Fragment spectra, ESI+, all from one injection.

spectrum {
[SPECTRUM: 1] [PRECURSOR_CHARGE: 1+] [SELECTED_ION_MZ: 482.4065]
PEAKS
(57.0710 285) [C4H9+]
(69.0708 15)
(71.0865 309) [C5H11+]
(73.0657 28)
(83.0863 16)
(85.1020 203) [C6H13+]
(87.0449 25)
(89.0605 1000)
(99.1175 33)
(107.0707 21)
(111.1174 24)
(113.1331 29)
(117.0917 16)
(127.1482 21)
(133.0861 599)
(177.1123 167)
(183.2108 22)
(195.1224 32)
(239.1487 50)
(283.1749 109)
}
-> Likely formula C25H52O7 ([M+NH4]+, ion C25H56NO7+). Elutes at 4670 s.
Possible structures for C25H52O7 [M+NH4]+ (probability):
- CCCCCCCCCCCCCOCCOCCOCCOCCOCCOCCO, p=0.30
- CC(C)CCCCCCCCCCOCCOCCOCCOCCOCCOCCO, p=0.11
- none of these, p=0.59

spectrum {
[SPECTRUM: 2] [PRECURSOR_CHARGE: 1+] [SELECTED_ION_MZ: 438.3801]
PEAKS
(57.0710 293) [C4H9+]
(69.0709 21)
(71.0865 326) [C5H11+]
(73.0657 21)
(85.1020 220) [C6H13+]
(87.0447 15)
(89.0604 1000)
(97.1018 12)
(99.1174 32)
(107.0710 31)
(111.1174 20)
(113.1328 23)
(127.1480 16)
(133.0861 657)
(151.0965 58) [C6H15O4+]
(177.1122 116)
(183.2114 14)
(195.1227 69)
(239.1489 237)
(421.3518 15)
}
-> Likely formula C23H48O6 ([M+NH4]+, ion C23H52NO6+). Class: Organooxygen compounds. Elutes at 4670 s.
Possible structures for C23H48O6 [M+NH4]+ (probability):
- 2-[2-[2-[2-(2-tridecoxyethoxy)ethoxy]ethoxy]ethoxy]ethanol, CCCCCCCCCCCCCOCCOCCOCCOCCOCCO, p=0.30
- none of these, p=0.70

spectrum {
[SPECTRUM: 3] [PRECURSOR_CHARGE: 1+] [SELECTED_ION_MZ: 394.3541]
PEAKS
(57.0710 350) [C4H9+]
(69.0707 13)
(71.0865 377) [C5H11+]
(73.0657 15)
(85.1020 258) [C6H13+]
(89.0605 1000)
(99.1174 32)
(107.0708 89) [C4H11O3+]
(111.1172 14)
(113.1327 32)
(127.1487 14)
(133.0861 554)
(151.0965 95) [C6H15O4+]
(177.1123 114)
(183.2108 12)
(195.1229 536) [C8H19O5+ loss of C13H29N]
(238.0983 12)
(377.3252 48)
(379.2611 20)
}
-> Likely formula C21H44O5 ([M+NH4]+, ion C21H48NO5+). Elutes at 4670 s.
Possible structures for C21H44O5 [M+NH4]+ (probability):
- 2-[2-[2-(2-tridecoxyethoxy)ethoxy]ethoxy]ethanol, CCCCCCCCCCCCCOCCOCCOCCOCCO, p=0.30
- 2-[2-[2-[2-(11-methyldodecoxy)ethoxy]ethoxy]ethoxy]ethanol, CC(C)CCCCCCCCCCOCCOCCOCCOCCO, p=0.05
- none of these, p=0.65

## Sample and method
Organism: Streptomyces coelicolor
Acquired on: Diones UltiMate 3000
Preparation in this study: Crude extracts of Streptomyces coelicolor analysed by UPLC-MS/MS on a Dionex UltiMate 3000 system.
Data set: Streptomyces data August 2019
Repository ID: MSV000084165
